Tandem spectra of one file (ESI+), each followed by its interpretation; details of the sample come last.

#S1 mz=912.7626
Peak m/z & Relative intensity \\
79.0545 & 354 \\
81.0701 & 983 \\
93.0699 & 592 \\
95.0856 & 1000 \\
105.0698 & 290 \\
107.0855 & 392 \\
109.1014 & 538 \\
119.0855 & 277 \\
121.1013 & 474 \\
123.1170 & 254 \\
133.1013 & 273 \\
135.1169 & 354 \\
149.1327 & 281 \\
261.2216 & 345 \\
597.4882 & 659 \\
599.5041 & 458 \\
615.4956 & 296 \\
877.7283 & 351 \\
Composition C55H103NNaO7+; not identified further. This ion alone may not settle the call. It comes off at 1322 s.
Annotated peaks: 79.0545 C6H7+; 81.0701 C6H9+; 93.0699 C7H9+; 95.0856 C7H11+; 105.0698 C8H9+; 107.0855 C8H11+; 109.1014 C8H13+; 119.0855 C9H11+; 121.1013 C9H13+; 123.1170 C9H15+; 133.1013 C10H13+; 135.1169 C10H15+; 149.1327 C11H17+; 261.2216 C18H29O+; 597.4882 C37H66NaO4+; 615.4956 C37H68NaO5+

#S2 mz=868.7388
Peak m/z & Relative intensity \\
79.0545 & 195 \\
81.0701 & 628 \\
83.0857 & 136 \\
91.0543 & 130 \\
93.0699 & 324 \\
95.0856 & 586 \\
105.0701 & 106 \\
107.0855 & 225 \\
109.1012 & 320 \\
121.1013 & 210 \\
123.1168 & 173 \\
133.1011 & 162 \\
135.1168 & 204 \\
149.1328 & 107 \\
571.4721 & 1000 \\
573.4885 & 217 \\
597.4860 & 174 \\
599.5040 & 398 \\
Level 3: TG 52:6 | C55H94O6 | [M+NH4]+. Sum composition; the individual chains are not resolved. It comes off at 1322 s.
Annotated peaks: 79.0545 C6H7+; 81.0701 C6H9+; 83.0857 C6H11+; 91.0543 C7H7+; 93.0699 C7H9+; 95.0856 C7H11+; 105.0701 C8H9+; 107.0855 C8H11+; 109.1012 C8H13+; 121.1013 C9H13+; 123.1168 C9H15+; 133.1011 C10H13+; 135.1168 C10H15+; 149.1328 C11H17+; 571.4721 C37H63O4+; 573.4885 C37H65O4+; 597.4860 C39H65O4+; 599.5040 C39H67O4+

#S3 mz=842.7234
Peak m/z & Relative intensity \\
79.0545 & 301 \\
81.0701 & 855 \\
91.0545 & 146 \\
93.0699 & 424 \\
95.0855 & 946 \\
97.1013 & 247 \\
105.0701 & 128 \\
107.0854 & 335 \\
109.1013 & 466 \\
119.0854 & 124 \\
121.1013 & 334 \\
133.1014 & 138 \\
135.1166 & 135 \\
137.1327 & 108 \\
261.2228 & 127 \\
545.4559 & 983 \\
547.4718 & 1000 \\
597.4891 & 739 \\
[M+NH4]+ of TG 50:5, C53H92O6 (rule-based lipid annotation). Only the total of carbons and double bonds is known. It comes off at 1322 s.
Annotated peaks: 79.0545 C6H7+; 81.0701 C6H9+; 91.0545 C7H7+; 93.0699 C7H9+; 95.0855 C7H11+; 97.1013 C7H13+; 105.0701 C8H9+; 107.0854 C8H11+; 109.1013 C8H13+; 119.0854 C9H11+; 121.1013 C9H13+; 133.1014 C10H13+; 135.1166 C10H15+; 137.1327 C10H17+; 261.2228 C18H29O+; 545.4559 C35H61O4+; 547.4718 C35H63O4+; 597.4891 C39H65O4+

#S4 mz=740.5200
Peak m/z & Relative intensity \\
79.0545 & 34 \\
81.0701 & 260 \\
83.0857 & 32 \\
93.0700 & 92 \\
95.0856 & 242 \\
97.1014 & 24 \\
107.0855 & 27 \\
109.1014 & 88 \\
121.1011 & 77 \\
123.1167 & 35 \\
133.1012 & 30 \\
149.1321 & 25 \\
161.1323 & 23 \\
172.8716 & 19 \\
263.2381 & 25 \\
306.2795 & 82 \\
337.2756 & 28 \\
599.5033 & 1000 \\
Fragments are those of a phosphatidylethanolamine. Mass fits PE 36:4, C41H74NO8P, as [M+H]+. Sum composition; the individual chains are not resolved. It comes off at 1322 s.
Annotated peaks: 81.0701 C6H9+; 93.0700 C7H9+; 95.0856 C7H11+; 109.1014 C8H13+; 121.1011 C9H13+; 306.2795 C20H36NO+; 599.5033 C39H67O4+

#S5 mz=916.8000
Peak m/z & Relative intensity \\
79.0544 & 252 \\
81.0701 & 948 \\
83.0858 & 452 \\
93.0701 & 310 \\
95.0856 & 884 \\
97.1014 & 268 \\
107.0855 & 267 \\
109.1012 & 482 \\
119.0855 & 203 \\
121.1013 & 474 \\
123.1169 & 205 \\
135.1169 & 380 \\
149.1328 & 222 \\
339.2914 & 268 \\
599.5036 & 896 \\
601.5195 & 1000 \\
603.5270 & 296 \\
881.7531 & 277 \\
Composition C57H106NO7+; not identified further. Likely class: Glycerolipids. It comes off at 1323 s.
Annotated peaks: 79.0544 C6H7+; 81.0701 C6H9+; 83.0858 C6H11+; 93.0701 C7H9+; 95.0856 C7H11+; 97.1014 C7H13+; 107.0855 C8H11+; 109.1012 C8H13+; 119.0855 C9H11+; 121.1013 C9H13+; 123.1169 C9H15+; 135.1169 C10H15+; 149.1328 C11H17+; 339.2914 C24H37N+•; 599.5036 C39H67O4+; 601.5195 C39H69O4+

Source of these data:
Source: Serratia plymuthica
Acquired on: Q-Exactive
Study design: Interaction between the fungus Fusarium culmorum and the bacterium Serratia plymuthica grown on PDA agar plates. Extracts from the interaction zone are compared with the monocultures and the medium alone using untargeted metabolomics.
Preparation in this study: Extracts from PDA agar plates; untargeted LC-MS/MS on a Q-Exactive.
This injection: medium: PDA agar; treatment: monoculture
Dataset: Fusarium - Serratia Interaction
MassIVE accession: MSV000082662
